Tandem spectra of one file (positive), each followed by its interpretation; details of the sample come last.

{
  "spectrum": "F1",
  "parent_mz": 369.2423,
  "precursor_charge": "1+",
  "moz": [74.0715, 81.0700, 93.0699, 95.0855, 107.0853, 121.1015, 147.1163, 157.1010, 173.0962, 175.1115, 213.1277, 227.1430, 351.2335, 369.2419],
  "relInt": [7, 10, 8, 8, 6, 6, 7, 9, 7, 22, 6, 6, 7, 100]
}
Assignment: Composition C24H33O3+; not identified further. Class: Steroids and steroid derivatives. Confidence 0.97. RT = 4.8 min.
Annotated peaks: 369.2419 C24H33O3+ precursor | 227.1430 C16H19O+ (C8H14O2 lost) | 213.1277 C15H17O+ (C9H16O2 lost) | 175.1115 C12H15O+ (C12H18O2 lost) | 173.0962 C12H13O+ (C12H20O2 lost) | 157.1010 C12H13+ | 147.1163 C11H15+ | 121.1015 C9H13+ | 107.0853 C8H11+ | 95.0855 C7H11+ | 93.0699 C7H9+ | 81.0700 C6H9+

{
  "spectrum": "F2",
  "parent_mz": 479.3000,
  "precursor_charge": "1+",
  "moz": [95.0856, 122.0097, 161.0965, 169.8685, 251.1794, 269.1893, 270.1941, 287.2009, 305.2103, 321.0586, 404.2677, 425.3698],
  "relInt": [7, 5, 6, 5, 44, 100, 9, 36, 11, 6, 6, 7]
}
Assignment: C27H43O7+; most likely C27H42O7 as [M+H]+. No structure assigned. Class: Steroids and steroid derivatives. Confidence 0.96. RT = 4.8 min.
Annotated peaks: 305.2103 C19H29O3+ (C8H14O4 lost) | 287.2009 C19H27O2+ (C8H16O5 lost) | 269.1893 C19H25O+ | 251.1794 C19H23+ | 161.0965 C11H13O+ | 95.0856 C7H11+

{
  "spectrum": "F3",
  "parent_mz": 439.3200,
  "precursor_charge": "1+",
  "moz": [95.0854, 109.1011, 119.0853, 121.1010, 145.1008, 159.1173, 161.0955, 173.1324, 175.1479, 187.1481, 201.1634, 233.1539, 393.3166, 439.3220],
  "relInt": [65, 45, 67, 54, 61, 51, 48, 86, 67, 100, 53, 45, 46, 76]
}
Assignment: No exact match. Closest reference: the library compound, CC(=CCCC(C)C1CCC2(C)C3=CCC4C(C)(C)C(=O)CCC4(C)C3CCC12C)C(=O)O ([M+H]+ 455.3520), shifted by -16.0313 (-CH4). (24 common, 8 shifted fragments) Ion C29H43O3+, neutral C29H42O3. The scaffold is a hypothesis. RT = 5.0 min.
Annotated peaks: 439.3220 C29H43O3+ precursor | 233.1539 C15H21O2+ | 201.1634 C15H21+ | 187.1481 C14H19+ | 175.1479 C13H19+ | 173.1324 C13H17+ | 161.0955 C11H13O+ | 159.1173 C12H15+ | 145.1008 C11H13+ | 121.1010 C9H13+ | 119.0853 C9H11+ | 109.1011 C8H13+ | 95.0854 C7H11+

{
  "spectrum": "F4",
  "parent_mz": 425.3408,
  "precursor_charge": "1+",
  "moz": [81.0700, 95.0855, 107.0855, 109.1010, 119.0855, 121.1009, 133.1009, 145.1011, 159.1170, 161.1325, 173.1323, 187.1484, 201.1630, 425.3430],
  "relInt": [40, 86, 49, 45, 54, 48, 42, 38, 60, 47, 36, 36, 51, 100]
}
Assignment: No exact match. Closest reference: a known compound, CC(=CCCC(C)C1CCC2(C)C3=CCC4C(C)(C)C(=O)CCC4(C)C3CCC12C)C(=O)O ([M+H]+ 455.3520), shifted by -30.0106 (-CH2O). (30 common, 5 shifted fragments) So [M+H]+ of C29H44O2. RT = 5.0 min.
Annotated peaks: 425.3430 C29H45O2+ precursor | 201.1630 C15H21+ | 187.1484 C14H19+ | 173.1323 C13H17+ | 161.1325 C12H17+ | 159.1170 C12H15+ | 145.1011 C11H13+ | 133.1009 C10H13+ | 121.1009 C9H13+ | 119.0855 C9H11+ | 109.1010 C8H13+ | 107.0855 C8H11+ | 95.0855 C7H11+ | 81.0700 C6H9+

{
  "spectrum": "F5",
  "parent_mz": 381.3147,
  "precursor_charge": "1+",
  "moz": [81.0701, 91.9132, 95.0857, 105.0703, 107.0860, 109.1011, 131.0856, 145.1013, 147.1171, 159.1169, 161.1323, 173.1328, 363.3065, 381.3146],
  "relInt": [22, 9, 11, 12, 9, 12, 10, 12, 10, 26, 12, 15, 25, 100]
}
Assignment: Composition C27H41O+; not identified further. Class: Steroids and steroid derivatives. Confidence 0.99. RT = 5.1 min.
Annotated peaks: 381.3146 C27H41O+ precursor | 173.1328 C13H17+ | 161.1323 C12H17+ | 159.1169 C12H15+ | 147.1171 C11H15+ | 145.1013 C11H13+ | 131.0856 C10H11+ | 109.1011 C8H13+ | 107.0860 C8H11+ | 105.0703 C8H9+ | 95.0857 C7H11+ | 81.0701 C6H9+
Structure candidates, most likely first: C=C(C)C=CC=C(C)C1=CCC2C3CCC4CC(O)CCC4(C)C3CCC12C as [M+H]+ (10%) | epoxy-7alpha-hydroxycholesterol, CC(CCC1OC1(C)C)C1CCC2C3C(O)C=C4CC(O)CCC4(C)C3CCC12C as [M+H-2H2O]+ (5%) | CC(CCC(O)C(C)(C)O)C1CCC2C3C=CC4=CC(O)CCC4(C)C3CCC12C as [M+H-2H2O]+ (3%) | other (82%)

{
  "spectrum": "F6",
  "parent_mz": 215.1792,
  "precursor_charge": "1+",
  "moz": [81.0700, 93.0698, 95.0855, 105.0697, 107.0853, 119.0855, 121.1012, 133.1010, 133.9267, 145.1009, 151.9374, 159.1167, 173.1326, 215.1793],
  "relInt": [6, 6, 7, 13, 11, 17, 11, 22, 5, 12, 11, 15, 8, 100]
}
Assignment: Composition C16H23+; not identified further. Confidence 1.00. RT = 5.1 min.
Annotated peaks: 215.1793 C16H23+ precursor | 173.1326 C13H17+ (C3H6 lost) | 159.1167 C12H15+ (C4H8 lost) | 145.1009 C11H13+ (C5H10 lost) | 133.1010 C10H13+ (C6H10 lost) | 121.1012 C9H13+ (C7H10 lost) | 119.0855 C9H11+ (C7H12 lost) | 107.0853 C8H11+ (C8H12 lost) | 105.0697 C8H9+ (C8H14 lost) | 95.0855 C7H11+ (C9H12 lost) | 93.0698 C7H9+ (C9H14 lost) | 81.0700 C6H9+ (C10H14 lost)

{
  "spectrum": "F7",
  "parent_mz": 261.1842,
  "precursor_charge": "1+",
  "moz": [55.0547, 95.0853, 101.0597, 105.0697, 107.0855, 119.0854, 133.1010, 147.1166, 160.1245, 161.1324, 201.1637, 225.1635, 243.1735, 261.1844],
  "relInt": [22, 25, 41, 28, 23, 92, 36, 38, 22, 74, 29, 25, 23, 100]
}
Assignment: Composition C17H25O2+; not identified further. Confidence 1.00. RT = 5.1 min.
Annotated peaks: 261.1844 C17H25O2+ precursor | 243.1735 C17H23O+ (H2O lost) | 225.1635 C17H21+ (2 H2O lost) | 201.1637 C15H21+ (C2H4O2 lost) | 161.1324 C12H17+ (C5H8O2 lost) | 160.1245 C12H16+• | 147.1166 C11H15+ (C6H10O2 lost) | 133.1010 C10H13+ (C7H12O2 lost) | 119.0854 C9H11+ (C8H14O2 lost) | 107.0855 C8H11+ (C9H14O2 lost) | 105.0697 C8H9+ (C9H16O2 lost) | 101.0597 C5H9O2+ (C12H16 lost) | 95.0853 C7H11+ (C10H14O2 lost) | 55.0547 C4H7+

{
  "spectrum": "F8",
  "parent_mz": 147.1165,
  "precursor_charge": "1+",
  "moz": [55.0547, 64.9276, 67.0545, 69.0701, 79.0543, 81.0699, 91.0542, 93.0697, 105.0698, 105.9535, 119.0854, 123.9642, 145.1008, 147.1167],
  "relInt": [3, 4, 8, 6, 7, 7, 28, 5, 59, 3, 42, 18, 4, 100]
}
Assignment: Composition C11H15+; not identified further. Confidence 1.00. RT = 5.1 min.
Annotated peaks: 147.1167 C11H15+ precursor | 119.0854 C9H11+ (C2H4 lost) | 105.0698 C8H9+ (C3H6 lost) | 93.0697 C7H9+ (C4H6 lost) | 91.0542 C7H7+ (C4H8 lost) | 81.0699 C6H9+ (C5H6 lost) | 79.0543 C6H7+ (C5H8 lost) | 69.0701 C5H9+ (C6H6 lost) | 67.0545 C5H7+ (C6H8 lost) | 55.0547 C4H7+ (C7H8 lost)

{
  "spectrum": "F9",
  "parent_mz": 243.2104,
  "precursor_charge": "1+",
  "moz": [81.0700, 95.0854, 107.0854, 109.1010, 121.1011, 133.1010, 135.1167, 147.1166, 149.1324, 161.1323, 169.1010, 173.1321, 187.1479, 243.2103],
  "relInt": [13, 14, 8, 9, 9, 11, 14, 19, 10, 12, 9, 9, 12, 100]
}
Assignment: Composition C18H27+; not identified further. Confidence 1.00. RT = 5.1 min.
Annotated peaks: 243.2103 C18H27+ precursor | 187.1479 C14H19+ (C4H8 lost) | 173.1321 C13H17+ (C5H10 lost) | 161.1323 C12H17+ (C6H10 lost) | 149.1324 C11H17+ (C7H10 lost) | 147.1166 C11H15+ (C7H12 lost) | 135.1167 C10H15+ (C8H12 lost) | 133.1010 C10H13+ (C8H14 lost) | 121.1011 C9H13+ (C9H14 lost) | 109.1010 C8H13+ (C10H14 lost) | 107.0854 C8H11+ (C10H16 lost) | 95.0854 C7H11+ (C11H16 lost) | 81.0700 C6H9+ (C12H18 lost)

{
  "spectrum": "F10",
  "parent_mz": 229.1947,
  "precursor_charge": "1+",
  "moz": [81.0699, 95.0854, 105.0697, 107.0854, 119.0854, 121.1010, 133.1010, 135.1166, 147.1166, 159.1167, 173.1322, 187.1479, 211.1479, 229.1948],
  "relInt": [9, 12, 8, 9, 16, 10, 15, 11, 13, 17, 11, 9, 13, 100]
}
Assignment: Composition C17H25+; not identified further. Confidence 0.99. RT = 5.1 min.
Annotated peaks: 229.1948 C17H25+ precursor | 187.1479 C14H19+ (C3H6 lost) | 173.1322 C13H17+ (C4H8 lost) | 159.1167 C12H15+ (C5H10 lost) | 147.1166 C11H15+ (C6H10 lost) | 135.1166 C10H15+ (C7H10 lost) | 133.1010 C10H13+ (C7H12 lost) | 121.1010 C9H13+ (C8H12 lost) | 119.0854 C9H11+ (C8H14 lost) | 107.0854 C8H11+ (C9H14 lost) | 105.0697 C8H9+ (C9H16 lost) | 95.0854 C7H11+ (C10H14 lost) | 81.0699 C6H9+ (C11H16 lost)

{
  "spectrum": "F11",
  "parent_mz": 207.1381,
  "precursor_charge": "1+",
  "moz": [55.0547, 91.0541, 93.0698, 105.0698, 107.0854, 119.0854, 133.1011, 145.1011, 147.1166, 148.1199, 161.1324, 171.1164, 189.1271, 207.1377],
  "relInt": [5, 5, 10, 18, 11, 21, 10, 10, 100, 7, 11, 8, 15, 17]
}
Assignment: Composition C13H19O2+; not identified further. Confidence 1.00. RT = 5.1 min.
Annotated peaks: 207.1377 C13H19O2+ precursor | 189.1271 C13H17O+ (H2O lost) | 171.1164 C13H15+ (2 H2O lost) | 161.1324 C12H17+ (CH2O2 lost) | 147.1166 C11H15+ (C2H4O2 lost) | 145.1011 C11H13+ (C2H6O2 lost) | 133.1011 C10H13+ (C3H6O2 lost) | 119.0854 C9H11+ (C4H8O2 lost) | 107.0854 C8H11+ (C5H8O2 lost) | 105.0698 C8H9+ (C5H10O2 lost) | 93.0698 C7H9+ (C6H10O2 lost) | 91.0541 C7H7+ (C6H12O2 lost) | 55.0547 C4H7+ (C9H12O2 lost)

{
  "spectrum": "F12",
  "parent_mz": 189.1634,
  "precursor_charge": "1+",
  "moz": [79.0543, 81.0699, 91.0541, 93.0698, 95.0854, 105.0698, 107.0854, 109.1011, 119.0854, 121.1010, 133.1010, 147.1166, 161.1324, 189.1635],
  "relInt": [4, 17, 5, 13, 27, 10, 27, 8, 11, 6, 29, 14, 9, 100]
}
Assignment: Composition C14H21+; not identified further. Confidence 1.00. RT = 5.1 min.
Annotated peaks: 189.1635 C14H21+ precursor | 161.1324 C12H17+ (C2H4 lost) | 147.1166 C11H15+ (C3H6 lost) | 133.1010 C10H13+ (C4H8 lost) | 121.1010 C9H13+ (C5H8 lost) | 119.0854 C9H11+ (C5H10 lost) | 109.1011 C8H13+ (C6H8 lost) | 107.0854 C8H11+ (C6H10 lost) | 105.0698 C8H9+ (C6H12 lost) | 95.0854 C7H11+ (C7H10 lost) | 93.0698 C7H9+ (C7H12 lost) | 91.0541 C7H7+ (C7H14 lost) | 81.0699 C6H9+ (C8H12 lost) | 79.0543 C6H7+ (C8H14 lost)

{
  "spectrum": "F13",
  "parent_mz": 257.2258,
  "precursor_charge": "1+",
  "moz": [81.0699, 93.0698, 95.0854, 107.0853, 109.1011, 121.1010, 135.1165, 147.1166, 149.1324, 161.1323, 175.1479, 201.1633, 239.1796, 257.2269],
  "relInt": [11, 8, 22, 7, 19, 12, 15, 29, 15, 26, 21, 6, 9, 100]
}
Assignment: Composition C19H29+; not identified further. Class: Steroids and steroid derivatives. Confidence 1.00. RT = 5.1 min.
Annotated peaks: 257.2269 C19H29+ precursor | 201.1633 C15H21+ (C4H8 lost) | 175.1479 C13H19+ (C6H10 lost) | 161.1323 C12H17+ (C7H12 lost) | 149.1324 C11H17+ (C8H12 lost) | 147.1166 C11H15+ (C8H14 lost) | 135.1165 C10H15+ (C9H14 lost) | 121.1010 C9H13+ (C10H16 lost) | 109.1011 C8H13+ (C11H16 lost) | 107.0853 C8H11+ (C11H18 lost) | 95.0854 C7H11+ (C12H18 lost) | 93.0698 C7H9+ (C12H20 lost) | 81.0699 C6H9+ (C13H20 lost)
Structure candidates, most likely first: Androstane-3,17-diol, CC12CCC3C(CCC4CC(O)CCC43C)C1CCC2O as [M+H-2H2O]+ (17%) | CC12CCCC1C1CC=C3CC(O)CCC3(C)C1CC2 as [M+H-H2O]+ (9%) | CC12CCCC=C1CCC1C2CCC2(C)C(O)CCC12 as [M+H-H2O]+ (9%) | other (65%)

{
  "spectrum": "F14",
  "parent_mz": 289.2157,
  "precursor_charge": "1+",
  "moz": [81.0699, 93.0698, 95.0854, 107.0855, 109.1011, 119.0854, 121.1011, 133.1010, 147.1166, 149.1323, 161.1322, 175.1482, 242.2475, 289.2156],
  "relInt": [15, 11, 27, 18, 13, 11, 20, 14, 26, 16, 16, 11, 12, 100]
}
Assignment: Composition C19H29O2+; not identified further. Confidence 1.00. RT = 5.1 min.
Annotated peaks: 289.2156 C19H29O2+ precursor | 175.1482 C13H19+ (C6H10O2 lost) | 161.1322 C12H17+ (C7H12O2 lost) | 149.1323 C11H17+ (C8H12O2 lost) | 147.1166 C11H15+ (C8H14O2 lost) | 133.1010 C10H13+ (C9H16O2 lost) | 121.1011 C9H13+ (C10H16O2 lost) | 119.0854 C9H11+ (C10H18O2 lost) | 109.1011 C8H13+ (C11H16O2 lost) | 107.0855 C8H11+ (C11H18O2 lost) | 95.0854 C7H11+ (C12H18O2 lost) | 93.0698 C7H9+ (C12H20O2 lost) | 81.0699 C6H9+

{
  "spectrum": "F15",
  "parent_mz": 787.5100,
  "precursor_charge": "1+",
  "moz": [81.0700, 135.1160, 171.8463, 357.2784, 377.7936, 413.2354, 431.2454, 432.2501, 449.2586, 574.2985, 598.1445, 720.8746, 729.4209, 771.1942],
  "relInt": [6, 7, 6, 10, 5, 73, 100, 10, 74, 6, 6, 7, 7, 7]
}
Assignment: Unknown. RT = 5.1 min

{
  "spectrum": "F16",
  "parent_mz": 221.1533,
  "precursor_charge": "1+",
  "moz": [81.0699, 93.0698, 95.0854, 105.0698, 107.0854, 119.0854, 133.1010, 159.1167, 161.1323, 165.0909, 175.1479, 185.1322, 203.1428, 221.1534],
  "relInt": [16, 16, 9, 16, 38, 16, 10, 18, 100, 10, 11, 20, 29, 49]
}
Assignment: Composition C14H21O2+; not identified further. Confidence 1.00. RT = 5.2 min.
Annotated peaks: 221.1534 C14H21O2+ precursor | 203.1428 C14H19O+ (H2O lost) | 185.1322 C14H17+ (2 H2O lost) | 175.1479 C13H19+ (CH2O2 lost) | 165.0909 C10H13O2+ (C4H8 lost) | 161.1323 C12H17+ (C2H4O2 lost) | 159.1167 C12H15+ (C2H6O2 lost) | 133.1010 C10H13+ (C4H8O2 lost) | 119.0854 C9H11+ (C5H10O2 lost) | 107.0854 C8H11+ (C6H10O2 lost) | 105.0698 C8H9+ (C6H12O2 lost) | 95.0854 C7H11+ (C7H10O2 lost) | 93.0698 C7H9+ (C7H12O2 lost) | 81.0699 C6H9+ (C8H12O2 lost)

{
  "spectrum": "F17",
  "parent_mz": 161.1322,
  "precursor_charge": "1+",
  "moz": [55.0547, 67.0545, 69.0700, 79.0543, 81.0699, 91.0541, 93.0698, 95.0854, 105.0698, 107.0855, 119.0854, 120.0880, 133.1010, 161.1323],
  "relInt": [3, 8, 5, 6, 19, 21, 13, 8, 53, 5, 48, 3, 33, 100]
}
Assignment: Composition C12H17+; not identified further. Confidence 0.99. RT = 5.2 min.
Annotated peaks: 161.1323 C12H17+ precursor | 133.1010 C10H13+ (C2H4 lost) | 119.0854 C9H11+ (C3H6 lost) | 107.0855 C8H11+ (C4H6 lost) | 105.0698 C8H9+ (C4H8 lost) | 95.0854 C7H11+ (C5H6 lost) | 93.0698 C7H9+ (C5H8 lost) | 91.0541 C7H7+ (C5H10 lost) | 81.0699 C6H9+ (C6H8 lost) | 79.0543 C6H7+ (C6H10 lost) | 69.0700 C5H9+ (C7H8 lost) | 67.0545 C5H7+ (C7H10 lost) | 55.0547 C4H7+ (C8H10 lost)

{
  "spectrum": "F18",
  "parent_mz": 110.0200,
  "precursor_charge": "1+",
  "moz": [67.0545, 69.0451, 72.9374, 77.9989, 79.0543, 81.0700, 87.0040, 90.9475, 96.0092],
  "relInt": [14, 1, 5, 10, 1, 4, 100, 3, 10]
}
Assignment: Unassigned. RT = 5.2 min

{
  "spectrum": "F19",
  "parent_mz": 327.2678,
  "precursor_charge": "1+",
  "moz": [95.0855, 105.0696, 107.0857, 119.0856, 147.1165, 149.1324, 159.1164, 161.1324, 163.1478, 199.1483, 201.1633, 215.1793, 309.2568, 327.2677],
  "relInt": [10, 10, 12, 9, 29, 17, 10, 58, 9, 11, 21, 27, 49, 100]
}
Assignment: Composition C23H35O+; not identified further. Class: Steroids and steroid derivatives. Confidence 1.00. RT = 5.2 min.
Annotated peaks: 327.2677 C23H35O+ precursor | 309.2568 C23H33+ (H2O lost) | 215.1793 C16H23+ (C7H12O lost) | 201.1633 C15H21+ (C8H14O lost) | 199.1483 C15H19+ (C8H16O lost) | 163.1478 C12H19+ (C11H16O lost) | 161.1324 C12H17+ (C11H18O lost) | 159.1164 C12H15+ (C11H20O lost) | 149.1324 C11H17+ (C12H18O lost) | 147.1165 C11H15+ (C12H20O lost) | 119.0856 C9H11+ | 107.0857 C8H11+ | 105.0696 C8H9+ | 95.0855 C7H11+
Structure candidates for C23H34O [M+H]+, most likely first: C=C1C=CCC23CCC4C(CCC5CC(O)CCC54C)C2CCC13 (7%) | C#CC(C)C1CCC2C3CC=C4CC(O)CCC4(C)C3CCC12C (6%) | CC1CC(O)CC2CCC3=C4CCC5CCCCC5C4=CCC3C12 (3%) | other (84%)

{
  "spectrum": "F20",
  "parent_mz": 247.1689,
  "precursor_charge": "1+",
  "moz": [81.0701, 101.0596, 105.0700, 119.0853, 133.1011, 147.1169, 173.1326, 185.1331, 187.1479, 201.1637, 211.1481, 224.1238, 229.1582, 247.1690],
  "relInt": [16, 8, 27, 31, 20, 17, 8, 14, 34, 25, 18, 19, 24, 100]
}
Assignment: Composition C16H23O2+; not identified further. Confidence 1.00. RT = 5.2 min.
Annotated peaks: 247.1690 C16H23O2+ precursor | 229.1582 C16H21O+ (H2O lost) | 211.1481 C16H19+ (2 H2O lost) | 201.1637 C15H21+ (CH2O2 lost) | 187.1479 C14H19+ (C2H4O2 lost) | 185.1331 C14H17+ (C2H6O2 lost) | 173.1326 C13H17+ (C3H6O2 lost) | 147.1169 C11H15+ (C5H8O2 lost) | 133.1011 C10H13+ (C6H10O2 lost) | 119.0853 C9H11+ (C7H12O2 lost) | 105.0700 C8H9+ (C8H14O2 lost) | 101.0596 C5H9O2+ (C11H14 lost) | 81.0701 C6H9+ (C10H14O2 lost)

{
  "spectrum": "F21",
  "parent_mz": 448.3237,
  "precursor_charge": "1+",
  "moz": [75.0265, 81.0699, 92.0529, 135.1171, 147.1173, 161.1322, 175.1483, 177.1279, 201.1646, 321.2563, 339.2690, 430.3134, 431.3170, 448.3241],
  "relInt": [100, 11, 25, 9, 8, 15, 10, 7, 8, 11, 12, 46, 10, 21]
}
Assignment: Level 3: related to the [M+H-H2O]+ ion of Met-CDCA, CSCCC(NC(=O)CCC(C)C1CCC2C3C(O)CC4CC(O)CCC4(C)C3CCC12C)C(=O)O, with -C2H2O2 (-58.0055 Da). 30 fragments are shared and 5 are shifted. That gives C27H46NO2S+. The link is tentative. RT = 5.3 min.
Annotated peaks: 448.3241 C27H46NO2S+ precursor | 430.3134 C27H44NOS+ (H2O lost) | 339.2690 C24H35O+ (C3H11NOS lost) | 321.2563 C24H33+ (C3H13NO2S lost) | 201.1646 C15H21+ | 177.1279 C12H17O+ | 175.1483 C13H19+ | 161.1322 C12H17+ | 147.1173 C11H15+ | 135.1171 C10H15+ | 92.0529 C3H10NS+ | 81.0699 C6H9+ | 75.0265 C3H7S+

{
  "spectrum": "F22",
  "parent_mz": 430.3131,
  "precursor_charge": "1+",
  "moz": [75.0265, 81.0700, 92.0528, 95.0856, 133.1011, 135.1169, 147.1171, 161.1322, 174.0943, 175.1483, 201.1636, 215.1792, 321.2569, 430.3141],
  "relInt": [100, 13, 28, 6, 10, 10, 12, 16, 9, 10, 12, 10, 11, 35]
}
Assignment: Ion formula probably C27H44NOS+. Confidence 0.81. RT = 5.3 min.
Annotated peaks: 430.3141 C27H44NOS+ precursor | 321.2569 C24H33+ (C3H11NOS lost) | 215.1792 C16H23+ | 201.1636 C15H21+ | 175.1483 C13H19+ | 174.0943 C8H16NOS+ | 161.1322 C12H17+ | 147.1171 C11H15+ | 135.1169 C10H15+ | 133.1011 C10H13+ | 95.0856 C7H11+ | 92.0528 C3H10NS+ | 81.0700 C6H9+ | 75.0265 C3H7S+

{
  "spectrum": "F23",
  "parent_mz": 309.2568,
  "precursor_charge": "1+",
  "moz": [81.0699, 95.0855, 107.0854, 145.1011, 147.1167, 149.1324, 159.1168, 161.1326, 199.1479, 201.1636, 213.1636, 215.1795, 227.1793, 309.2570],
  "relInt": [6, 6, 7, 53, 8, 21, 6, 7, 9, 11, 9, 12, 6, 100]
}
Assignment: Composition C23H33+; not identified further. May be an in-source fragment. Confidence 0.95. RT = 5.4 min.
Annotated peaks: 309.2570 C23H33+ precursor | 227.1793 C17H23+ (C6H10 lost) | 215.1795 C16H23+ (C7H10 lost) | 213.1636 C16H21+ (C7H12 lost) | 201.1636 C15H21+ (C8H12 lost) | 199.1479 C15H19+ (C8H14 lost) | 161.1326 C12H17+ (C11H16 lost) | 159.1168 C12H15+ (C11H18 lost) | 149.1324 C11H17+ (C12H16 lost) | 147.1167 C11H15+ (C12H18 lost) | 145.1011 C11H13+ (C12H20 lost) | 107.0854 C8H11+ | 95.0855 C7H11+ | 81.0699 C6H9+

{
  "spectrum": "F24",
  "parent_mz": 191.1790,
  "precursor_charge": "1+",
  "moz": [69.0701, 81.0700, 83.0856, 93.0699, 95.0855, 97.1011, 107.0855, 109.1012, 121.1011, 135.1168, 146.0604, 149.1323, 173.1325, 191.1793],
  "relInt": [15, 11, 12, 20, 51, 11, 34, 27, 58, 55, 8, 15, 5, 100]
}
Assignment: Composition C14H23+; not identified further. Confidence 1.00. RT = 5.4 min.
Annotated peaks: 191.1793 C14H23+ precursor | 149.1323 C11H17+ (C3H6 lost) | 135.1168 C10H15+ (C4H8 lost) | 121.1011 C9H13+ (C5H10 lost) | 109.1012 C8H13+ (C6H10 lost) | 107.0855 C8H11+ (C6H12 lost) | 97.1011 C7H13+ (C7H10 lost) | 95.0855 C7H11+ (C7H12 lost) | 93.0699 C7H9+ (C7H14 lost) | 83.0856 C6H11+ (C8H12 lost) | 81.0700 C6H9+ (C8H14 lost) | 69.0701 C5H9+ (C9H14 lost)

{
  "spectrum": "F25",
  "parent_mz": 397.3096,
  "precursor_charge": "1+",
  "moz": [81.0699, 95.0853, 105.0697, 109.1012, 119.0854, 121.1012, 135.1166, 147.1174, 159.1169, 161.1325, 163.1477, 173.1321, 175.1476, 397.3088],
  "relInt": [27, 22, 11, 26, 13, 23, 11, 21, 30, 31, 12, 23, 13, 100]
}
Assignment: Composition C27H41O2+; not identified further. Class: Steroids and steroid derivatives. Confidence 1.00. RT = 5.4 min.
Annotated peaks: 397.3088 C27H41O2+ precursor | 175.1476 C13H19+ | 173.1321 C13H17+ | 163.1477 C12H19+ | 161.1325 C12H17+ | 159.1169 C12H15+ | 147.1174 C11H15+ | 135.1166 C10H15+ | 121.1012 C9H13+ | 119.0854 C9H11+ | 109.1012 C8H13+ | 105.0697 C8H9+ | 95.0853 C7H11+ | 81.0699 C6H9+
Structure candidates, most likely first: 3beta,7alpha-Dihydroxy-5-cholestenoate, CC(CCCC(C)C1CCC2C3C(O)C=C4CC(O)CCC4(C)C3CCC12C)C(=O)O as [M+H-2H2O]+ (22%) | CC(CCCC(C)C1CCC2C3C=CC4=CC(O)CCC4(C)C3CCC12C)C(=O)O as [M+H-H2O]+ (4%) | 3beta,4beta-dihydroxycholest-5-en-26-oate, CC(CCCC(C)C1CCC2C3CC=C4C(O)C(O)CCC4(C)C3CCC12C)C(=O)O as [M+H-2H2O]+ (4%) | other (70%)

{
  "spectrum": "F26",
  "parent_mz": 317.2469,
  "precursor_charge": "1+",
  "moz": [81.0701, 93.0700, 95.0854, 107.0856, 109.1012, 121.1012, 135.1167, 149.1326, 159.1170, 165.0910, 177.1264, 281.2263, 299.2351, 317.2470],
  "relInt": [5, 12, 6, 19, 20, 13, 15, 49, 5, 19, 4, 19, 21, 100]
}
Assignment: Composition C21H33O2+; not identified further. Class: Steroids and steroid derivatives. Confidence 1.00. RT = 5.5 min.
Annotated peaks: 317.2470 C21H33O2+ precursor | 281.2263 C21H29+ (2 H2O lost) | 177.1264 C12H17O+ (C9H16O lost) | 165.0910 C10H13O2+ (C11H20 lost) | 159.1170 C12H15+ (C9H18O2 lost) | 149.1326 C11H17+ (C10H16O2 lost) | 135.1167 C10H15+ (C11H18O2 lost) | 121.1012 C9H13+ (C12H20O2 lost) | 109.1012 C8H13+ | 107.0856 C8H11+ | 95.0854 C7H11+ | 93.0700 C7H9+ | 81.0701 C6H9+
Structure candidates for C21H32O2 [M+H]+, most likely first: CC(=O)C1=CCC2C3CCC4CC(O)CCC4(C)C3CCC12C (23%) | CC(=O)C1CC(=O)C2C3CCC4CCCCC4(C)C3CCC12C (3%) | other (74%)

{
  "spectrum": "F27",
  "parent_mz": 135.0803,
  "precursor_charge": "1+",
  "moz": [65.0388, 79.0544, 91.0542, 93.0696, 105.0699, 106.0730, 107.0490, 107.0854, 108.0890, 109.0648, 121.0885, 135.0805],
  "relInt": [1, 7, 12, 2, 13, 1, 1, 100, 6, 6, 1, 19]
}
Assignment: Composition C9H11O+; not identified further. Class: Benzene and substituted derivatives. Confidence 1.00. RT = 5.5 min.
Annotated peaks: 135.0805 C9H11O+ precursor | 109.0648 C7H9O+ (C2H2 lost) | 107.0854 C8H11+ (CO lost) | 105.0699 C8H9+ (CH2O lost) | 91.0542 C7H7+ (C2H4O lost) | 79.0544 C6H7+ (C3H4O lost)

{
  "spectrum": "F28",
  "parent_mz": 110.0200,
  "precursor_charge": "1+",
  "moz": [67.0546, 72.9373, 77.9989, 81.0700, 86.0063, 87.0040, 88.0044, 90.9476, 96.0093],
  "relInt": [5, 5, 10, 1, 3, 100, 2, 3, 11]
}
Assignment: No confident match or formula. RT = 5.6 min

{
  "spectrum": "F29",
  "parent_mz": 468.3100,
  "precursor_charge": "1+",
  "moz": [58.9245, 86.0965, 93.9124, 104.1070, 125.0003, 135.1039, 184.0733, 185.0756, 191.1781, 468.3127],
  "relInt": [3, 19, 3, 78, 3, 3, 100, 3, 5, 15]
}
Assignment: LPC 14:0, C22H46NO7P, [M+H]+; lysophosphatidylcholine by its class-specific fragments. The spectrum gives chain length, not branching or attachment site. RT = 5.6 min.
Annotated peaks: 468.3127 C22H47NO7P+ precursor | 184.0733 C5H15NO4P+ | 104.1070 C5H14NO+ | 86.0965 C5H12N+

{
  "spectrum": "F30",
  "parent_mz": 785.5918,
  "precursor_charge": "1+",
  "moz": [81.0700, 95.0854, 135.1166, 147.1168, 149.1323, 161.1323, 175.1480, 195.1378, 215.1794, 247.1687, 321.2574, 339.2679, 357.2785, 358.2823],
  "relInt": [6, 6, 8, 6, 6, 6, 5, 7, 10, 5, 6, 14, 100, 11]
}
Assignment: Composition C48H81O8+; not identified further. Class: Steroids and steroid derivatives. Confidence 1.00. RT = 5.7 min.
Annotated peaks: 357.2785 C24H37O2+ | 339.2679 C24H35O+ | 321.2574 C24H33+ | 247.1687 C16H23O2+ | 215.1794 C16H23+ | 195.1378 C12H19O2+ | 175.1480 C13H19+ | 161.1323 C12H17+ | 149.1323 C11H17+ | 147.1168 C11H15+ | 135.1166 C10H15+ | 95.0854 C7H11+ | 81.0700 C6H9+
Structure candidates for C24H40O4 [2M+H]+, most likely first: Deoxycholic acid, CC(CCC(=O)O)C1CCC2C3CCC4CC(O)CCC4(C)C3CC(O)C12C (30%) | ChenoDeoxyCholic acid, CC(CCC(=O)O)C1CCC2C3C(O)CC4CC(O)CCC4(C)C3CCC12C (13%) | Hyodeoxycholic acid, CC(CCC(=O)O)C1CCC2C3CC(O)C4CC(O)CCC4(C)C3CCC12C (5%) | CC(CCC(=O)O)C1CCC2C3CCC4CC(O)CCC4(C)C3C(O)CC12C (4%) | 1beta,3alpha-Dihydroxy-5beta-cholan-24-oic Acid, CC(CCC(=O)O)C1CCC2C3CCC4CC(O)CC(O)C4(C)C3CCC12C (3%) | other (45%)

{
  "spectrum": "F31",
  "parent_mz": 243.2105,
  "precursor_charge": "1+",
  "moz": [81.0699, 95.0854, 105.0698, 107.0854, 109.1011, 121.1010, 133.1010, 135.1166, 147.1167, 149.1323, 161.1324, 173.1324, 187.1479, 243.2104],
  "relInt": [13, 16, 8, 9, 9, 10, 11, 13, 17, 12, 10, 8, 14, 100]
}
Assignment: Composition C18H27+; not identified further. Confidence 1.00. RT = 5.7 min.
Annotated peaks: 243.2104 C18H27+ precursor | 187.1479 C14H19+ (C4H8 lost) | 173.1324 C13H17+ (C5H10 lost) | 161.1324 C12H17+ (C6H10 lost) | 149.1323 C11H17+ (C7H10 lost) | 147.1167 C11H15+ (C7H12 lost) | 135.1166 C10H15+ (C8H12 lost) | 133.1010 C10H13+ (C8H14 lost) | 121.1010 C9H13+ (C9H14 lost) | 109.1011 C8H13+ (C10H14 lost) | 107.0854 C8H11+ (C10H16 lost) | 105.0698 C8H9+ (C10H18 lost) | 95.0854 C7H11+ (C11H16 lost) | 81.0699 C6H9+ (C12H18 lost)

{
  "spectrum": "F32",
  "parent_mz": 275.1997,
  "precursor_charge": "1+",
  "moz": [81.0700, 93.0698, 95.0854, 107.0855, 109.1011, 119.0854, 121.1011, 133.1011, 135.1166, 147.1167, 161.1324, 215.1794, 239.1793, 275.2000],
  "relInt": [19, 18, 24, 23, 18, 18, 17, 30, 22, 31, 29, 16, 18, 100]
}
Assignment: Composition C18H27O2+; not identified further. Class: Fatty Acyls. Confidence 1.00. RT = 5.7 min.
Annotated peaks: 275.2000 C18H27O2+ precursor | 239.1793 C18H23+ (2 H2O lost) | 215.1794 C16H23+ (C2H4O2 lost) | 161.1324 C12H17+ (C6H10O2 lost) | 147.1167 C11H15+ (C7H12O2 lost) | 135.1166 C10H15+ (C8H12O2 lost) | 133.1011 C10H13+ (C8H14O2 lost) | 121.1011 C9H13+ (C9H14O2 lost) | 119.0854 C9H11+ (C9H16O2 lost) | 109.1011 C8H13+ (C10H14O2 lost) | 107.0855 C8H11+ (C10H16O2 lost) | 95.0854 C7H11+ (C11H16O2 lost) | 93.0698 C7H9+ (C11H18O2 lost) | 81.0700 C6H9+ (C12H18O2 lost)

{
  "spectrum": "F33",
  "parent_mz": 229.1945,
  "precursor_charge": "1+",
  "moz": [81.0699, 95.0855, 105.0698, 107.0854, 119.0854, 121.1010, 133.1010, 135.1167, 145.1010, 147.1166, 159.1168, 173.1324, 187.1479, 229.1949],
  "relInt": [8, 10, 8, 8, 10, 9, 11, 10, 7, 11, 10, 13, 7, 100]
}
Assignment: Composition C17H25+; not identified further. Confidence 0.99. RT = 5.7 min.
Annotated peaks: 229.1949 C17H25+ precursor | 187.1479 C14H19+ (C3H6 lost) | 173.1324 C13H17+ (C4H8 lost) | 159.1168 C12H15+ (C5H10 lost) | 147.1166 C11H15+ (C6H10 lost) | 145.1010 C11H13+ (C6H12 lost) | 135.1167 C10H15+ (C7H10 lost) | 133.1010 C10H13+ (C7H12 lost) | 121.1010 C9H13+ (C8H12 lost) | 119.0854 C9H11+ (C8H14 lost) | 107.0854 C8H11+ (C9H14 lost) | 105.0698 C8H9+ (C9H16 lost) | 95.0855 C7H11+ (C10H14 lost) | 81.0699 C6H9+ (C11H16 lost)

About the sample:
Organism: Rattus norvegicus
Acquired on: Q Exactive
Study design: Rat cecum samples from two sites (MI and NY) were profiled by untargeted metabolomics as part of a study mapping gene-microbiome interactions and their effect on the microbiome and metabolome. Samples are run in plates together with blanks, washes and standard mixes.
This injection: method: C18 reverse phase, positive mode, Q Exactive; setting: site MI; material: cecum; extract: 50% MeOH
Data set: CMI - SEED - Cecum Metabolomics
Accession: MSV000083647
